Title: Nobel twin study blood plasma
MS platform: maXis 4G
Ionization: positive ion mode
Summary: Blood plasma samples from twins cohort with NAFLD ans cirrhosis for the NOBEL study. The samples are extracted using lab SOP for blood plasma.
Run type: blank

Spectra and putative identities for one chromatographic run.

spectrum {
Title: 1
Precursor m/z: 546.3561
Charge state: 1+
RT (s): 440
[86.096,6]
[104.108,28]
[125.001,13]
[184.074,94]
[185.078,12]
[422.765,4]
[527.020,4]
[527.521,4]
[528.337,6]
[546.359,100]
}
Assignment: LPC 20:3, C28H52NO7P, [M+H]+; lysophosphatidylcholine by its class-specific fragments.
Peak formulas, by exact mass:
- 86.096 C5H12N+
- 104.108 C5H14NO+
- 546.359 precursor

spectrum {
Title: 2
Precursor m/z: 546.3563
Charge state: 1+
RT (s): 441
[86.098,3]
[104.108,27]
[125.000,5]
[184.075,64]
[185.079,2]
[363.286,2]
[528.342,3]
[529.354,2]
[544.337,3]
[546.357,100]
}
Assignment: Level 3: LPC 20:3 | C28H52NO7P | [M+H]+.
Peak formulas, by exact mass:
- 104.108 C5H14NO+
- 125.000 C2H6O4P+
- 184.075 C12H10NO+
- 528.342 C28H51NO6P+ (loss of H2O)
- 546.357 precursor

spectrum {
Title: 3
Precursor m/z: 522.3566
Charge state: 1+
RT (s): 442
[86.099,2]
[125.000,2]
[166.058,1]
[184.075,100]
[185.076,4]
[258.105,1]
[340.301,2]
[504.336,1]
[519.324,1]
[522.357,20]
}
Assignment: Ion formula C26H53NO7P+; adduct and structure open.
Peak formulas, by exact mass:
- 184.075 C12H10NO+

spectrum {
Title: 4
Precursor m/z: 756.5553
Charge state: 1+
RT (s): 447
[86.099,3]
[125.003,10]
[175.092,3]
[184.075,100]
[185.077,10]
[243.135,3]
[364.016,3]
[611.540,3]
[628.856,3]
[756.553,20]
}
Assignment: [M+H]+ of PC 34:3, C42H78NO8P (rule-based lipid annotation).
Peak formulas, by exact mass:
- 184.075 C12H10NO+
- 756.553 precursor

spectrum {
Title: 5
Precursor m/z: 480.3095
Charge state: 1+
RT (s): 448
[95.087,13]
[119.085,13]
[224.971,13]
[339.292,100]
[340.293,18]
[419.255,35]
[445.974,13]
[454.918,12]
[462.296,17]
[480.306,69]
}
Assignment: Lipid: LPE 18:1 (C23H46NO7P, [M+H]+).
Peak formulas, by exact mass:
- 119.085 C9H11+
- 419.255 C21H40O6P+ (loss of C2H7NO)
- 462.296 C23H45NO6P+ (loss of H2O)
- 480.306 precursor

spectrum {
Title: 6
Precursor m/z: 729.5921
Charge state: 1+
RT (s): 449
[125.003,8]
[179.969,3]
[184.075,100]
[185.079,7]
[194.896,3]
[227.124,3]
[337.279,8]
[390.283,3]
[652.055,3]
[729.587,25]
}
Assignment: Lipid SM 36:2;O2 (C41H81N2O6P, [M+H]+); chains and positions are not fixed.
Peak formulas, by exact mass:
- 184.075 C12H10NO+
- 729.587 precursor

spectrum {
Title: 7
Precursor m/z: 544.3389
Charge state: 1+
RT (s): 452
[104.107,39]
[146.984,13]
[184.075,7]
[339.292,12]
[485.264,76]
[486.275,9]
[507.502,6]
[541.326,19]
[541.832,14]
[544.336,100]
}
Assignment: C26H52NNaO7P+; most likely C26H52NO7P as [M+Na]+. No structure assigned.
Peak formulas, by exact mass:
- 104.107 C5H14NO+
- 146.984 C4H4O4P+
- 184.075 C12H10NO+
- 339.292 C24H37N+•
- 485.264 C23H43NaO7P+ (loss of C3H9N)
- 544.336 precursor

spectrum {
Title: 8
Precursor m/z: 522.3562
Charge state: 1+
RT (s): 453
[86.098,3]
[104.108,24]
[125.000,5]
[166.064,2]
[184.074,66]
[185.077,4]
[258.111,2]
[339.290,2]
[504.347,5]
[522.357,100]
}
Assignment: Fragments are those of a lysophosphatidylcholine. Mass fits LPC 18:1, C26H52NO7P, as [M+H]+.
Peak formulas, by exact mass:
- 104.108 C5H14NO+
- 125.000 C2H6O4P+
- 184.074 C5H15NO4P+
- 504.347 C26H51NO6P+ (loss of H2O)
- 522.357 precursor

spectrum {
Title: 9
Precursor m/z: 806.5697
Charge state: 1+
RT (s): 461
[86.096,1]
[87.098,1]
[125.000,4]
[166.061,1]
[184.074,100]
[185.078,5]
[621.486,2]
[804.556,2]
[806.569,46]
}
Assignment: PC 38:6, C46H80NO8P, [M+H]+; phosphatidylcholine by its class-specific fragments. Only the total of carbons and double bonds is known.
Peak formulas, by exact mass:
- 184.074 C5H15NO4P+
- 806.569 precursor

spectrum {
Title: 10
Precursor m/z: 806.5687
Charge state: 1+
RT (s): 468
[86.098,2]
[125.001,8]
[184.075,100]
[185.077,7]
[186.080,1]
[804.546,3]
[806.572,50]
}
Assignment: PC 38:6, C46H80NO8P, [M+H]+; phosphatidylcholine by its class-specific fragments.
Peak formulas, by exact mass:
- 184.075 C12H10NO+
- 806.572 precursor

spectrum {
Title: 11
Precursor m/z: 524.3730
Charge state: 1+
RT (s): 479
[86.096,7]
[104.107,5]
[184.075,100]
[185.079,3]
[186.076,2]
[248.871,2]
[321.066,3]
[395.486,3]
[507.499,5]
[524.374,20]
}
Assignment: lysophosphatidylcholine; LPC 18:0; C26H54NO7P; [M+H]+. The spectrum gives chain length, not branching or attachment site.
Peak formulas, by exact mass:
- 86.096 C5H12N+
- 104.107 C5H14NO+
- 524.374 precursor

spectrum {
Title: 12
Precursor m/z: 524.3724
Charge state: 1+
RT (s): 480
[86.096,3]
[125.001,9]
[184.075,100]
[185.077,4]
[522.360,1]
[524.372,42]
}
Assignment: Ion formula C26H55NO7P+; adduct and structure open.
Peak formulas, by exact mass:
- 125.001 C2H6O4P+
- 184.075 C12H10NO+
- 524.372 precursor

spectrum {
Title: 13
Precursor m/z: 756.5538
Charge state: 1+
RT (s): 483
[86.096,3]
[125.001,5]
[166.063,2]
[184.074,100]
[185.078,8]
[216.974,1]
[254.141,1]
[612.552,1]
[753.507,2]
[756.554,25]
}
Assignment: Lipid: PC 34:3 (C42H78NO8P, [M+H]+).
Peak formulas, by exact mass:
- 125.001 C2H6O4P+
- 184.074 C5H15NO4P+
- 756.554 precursor

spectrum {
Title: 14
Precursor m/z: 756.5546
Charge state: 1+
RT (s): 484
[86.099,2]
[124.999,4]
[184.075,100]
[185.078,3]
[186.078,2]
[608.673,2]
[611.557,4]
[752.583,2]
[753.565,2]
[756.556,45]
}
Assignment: Lipid: PC 34:3 (C42H78NO8P, [M+H]+).
Peak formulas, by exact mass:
- 184.075 C12H10NO+
- 756.556 precursor

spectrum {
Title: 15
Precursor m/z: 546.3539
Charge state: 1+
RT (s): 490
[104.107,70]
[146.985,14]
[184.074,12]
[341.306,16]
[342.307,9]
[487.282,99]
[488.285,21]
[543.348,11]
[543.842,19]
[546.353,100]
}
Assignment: Level 3: C26H54NO7P | [M+Na]+ | LPC 18:0 or isomer. The spectrum gives chain length, not branching or attachment site.
Peak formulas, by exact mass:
- 104.107 C5H14NO+
- 146.985 C4H4O4P+
- 341.306 C21H41O3+
- 487.282 C23H45NaO7P+ (loss of C3H9N)
- 546.353 precursor

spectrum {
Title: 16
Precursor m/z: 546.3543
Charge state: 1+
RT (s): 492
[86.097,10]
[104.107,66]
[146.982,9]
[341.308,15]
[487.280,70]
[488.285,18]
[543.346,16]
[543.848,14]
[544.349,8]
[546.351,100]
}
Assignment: [M+Na]+ of C26H54NO7P. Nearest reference: LPC 18:0; the fit is partial.
Peak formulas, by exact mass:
- 104.107 C5H14NO+
- 146.982 C2H5NaO4P+
- 341.308 C24H39N+•
- 487.280 C23H45NaO7P+ (loss of C3H9N)
- 546.351 precursor

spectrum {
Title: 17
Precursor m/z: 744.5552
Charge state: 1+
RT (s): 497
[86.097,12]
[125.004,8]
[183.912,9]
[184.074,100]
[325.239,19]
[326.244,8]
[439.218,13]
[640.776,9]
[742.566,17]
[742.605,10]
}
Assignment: Ion formula C41H79NO8P+; adduct and structure open.
Peak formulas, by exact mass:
- 184.074 C5H15NO4P+
- 325.239 C19H33O4+

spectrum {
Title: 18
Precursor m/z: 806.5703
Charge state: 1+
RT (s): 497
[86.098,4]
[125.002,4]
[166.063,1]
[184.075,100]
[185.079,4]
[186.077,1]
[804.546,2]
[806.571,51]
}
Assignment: PC 38:6, C46H80NO8P, [M+H]+; phosphatidylcholine by its class-specific fragments. Sum composition; the individual chains are not resolved.
Peak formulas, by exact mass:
- 184.075 C12H10NO+
- 806.571 precursor

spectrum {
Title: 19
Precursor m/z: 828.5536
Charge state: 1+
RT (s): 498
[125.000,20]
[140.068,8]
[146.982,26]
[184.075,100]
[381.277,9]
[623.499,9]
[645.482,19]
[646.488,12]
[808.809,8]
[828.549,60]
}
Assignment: Ion formula C46H80NNaO8P+; adduct and structure open. Another ion of the same compound would help confirm this.
Peak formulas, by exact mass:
- 140.068 C5H11NNaO2+
- 146.982 C2H5NaO4P+
- 184.075 C12H10NO+
- 828.549 precursor

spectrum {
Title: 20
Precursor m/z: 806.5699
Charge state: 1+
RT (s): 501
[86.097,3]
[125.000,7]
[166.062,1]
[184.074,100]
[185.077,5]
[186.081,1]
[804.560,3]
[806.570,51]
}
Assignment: PC 38:6, C46H80NO8P, [M+H]+; phosphatidylcholine by its class-specific fragments. Sum composition; the individual chains are not resolved.
Peak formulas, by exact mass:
- 125.000 C2H6O4P+
- 806.570 precursor

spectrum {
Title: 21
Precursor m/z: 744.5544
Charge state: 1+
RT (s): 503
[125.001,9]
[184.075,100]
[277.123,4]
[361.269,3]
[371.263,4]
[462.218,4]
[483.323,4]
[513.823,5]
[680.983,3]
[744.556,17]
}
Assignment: C41H79NO8P+; most likely C41H78NO8P as [M+H]+. No structure assigned.
Peak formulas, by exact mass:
- 125.001 C2H6O4P+
- 184.075 C12H10NO+
- 744.556 precursor

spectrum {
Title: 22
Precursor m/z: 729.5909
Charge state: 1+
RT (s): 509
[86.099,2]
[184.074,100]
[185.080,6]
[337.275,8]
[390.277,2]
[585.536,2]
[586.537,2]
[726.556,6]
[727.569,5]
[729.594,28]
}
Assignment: sphingomyelin; SM 36:2;O2; C41H81N2O6P; [M+H]+.

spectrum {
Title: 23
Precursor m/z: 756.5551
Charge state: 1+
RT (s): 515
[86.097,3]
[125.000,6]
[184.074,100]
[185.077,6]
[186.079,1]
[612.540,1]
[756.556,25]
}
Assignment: PC 34:3, C42H78NO8P, [M+H]+; phosphatidylcholine by its class-specific fragments.
Peak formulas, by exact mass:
- 125.000 C2H6O4P+
- 756.556 precursor

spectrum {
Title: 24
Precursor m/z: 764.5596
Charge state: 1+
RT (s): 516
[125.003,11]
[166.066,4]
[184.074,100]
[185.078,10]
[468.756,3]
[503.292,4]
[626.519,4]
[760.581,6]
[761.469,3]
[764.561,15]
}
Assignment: ether phosphatidylcholine; PC O-36:6; C44H78NO7P; [M+H]+.
Peak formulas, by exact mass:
- 166.066 C12H8N+
- 764.561 precursor

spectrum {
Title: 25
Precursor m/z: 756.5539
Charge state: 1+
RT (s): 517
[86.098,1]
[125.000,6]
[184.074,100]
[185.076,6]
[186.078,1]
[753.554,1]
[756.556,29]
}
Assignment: phosphatidylcholine; PC 34:3; C42H78NO8P; [M+H]+.
Peak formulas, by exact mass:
- 125.000 C2H6O4P+
- 756.556 precursor

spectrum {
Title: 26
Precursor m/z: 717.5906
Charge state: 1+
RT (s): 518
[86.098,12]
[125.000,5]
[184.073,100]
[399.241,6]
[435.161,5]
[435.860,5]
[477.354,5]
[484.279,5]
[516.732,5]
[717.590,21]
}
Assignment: Fragments are those of a sphingomyelin. Mass fits SM 35:1;O2, C40H81N2O6P, as [M+H]+. Sum composition; the individual chains are not resolved.
Peak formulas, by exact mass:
- 125.000 C2H6O4P+
- 184.073 C5H15NO4P+
- 717.590 precursor

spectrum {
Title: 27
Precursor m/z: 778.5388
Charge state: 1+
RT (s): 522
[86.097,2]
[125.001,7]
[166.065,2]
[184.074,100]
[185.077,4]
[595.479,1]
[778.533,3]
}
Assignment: Lipid: PC 36:6 (C44H76NO8P, [M+H]+).
Peak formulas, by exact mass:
- 184.074 C5H15NO4P+

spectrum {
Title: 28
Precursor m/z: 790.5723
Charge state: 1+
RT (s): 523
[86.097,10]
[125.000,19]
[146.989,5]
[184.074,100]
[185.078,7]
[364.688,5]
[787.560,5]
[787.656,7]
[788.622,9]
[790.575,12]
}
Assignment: [M+H]+ of PC O-38:7, C46H80NO7P (rule-based lipid annotation). Only the total of carbons and double bonds is known.
Peak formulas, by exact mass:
- 86.097 C5H12N+
- 125.000 C2H6O4P+
- 184.074 C5H15NO4P+
- 790.575 precursor

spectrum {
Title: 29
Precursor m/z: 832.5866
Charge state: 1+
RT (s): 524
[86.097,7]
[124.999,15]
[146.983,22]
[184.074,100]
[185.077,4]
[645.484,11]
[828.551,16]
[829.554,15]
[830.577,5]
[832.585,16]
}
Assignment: C48H83NO8P+; most likely C48H82NO8P as [M+H]+. No structure assigned.
Peak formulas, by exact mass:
- 86.097 C5H12N+
- 124.999 C2H6O4P+
- 184.074 C5H15NO4P+
- 645.484 C36H70O7P+ (loss of C12H13NO)
- 832.585 precursor

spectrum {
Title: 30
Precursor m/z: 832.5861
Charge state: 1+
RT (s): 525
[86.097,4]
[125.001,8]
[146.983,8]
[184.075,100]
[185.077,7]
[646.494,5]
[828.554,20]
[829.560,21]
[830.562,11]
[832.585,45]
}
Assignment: C48H83NO8P+; most likely C48H82NO8P as [M+H]+. No structure assigned.
Peak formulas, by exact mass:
- 146.983 C4H4O4P+
- 184.075 C12H10NO+
- 646.494 C39H69NO4P+ (loss of C9H14O4)
- 832.585 precursor
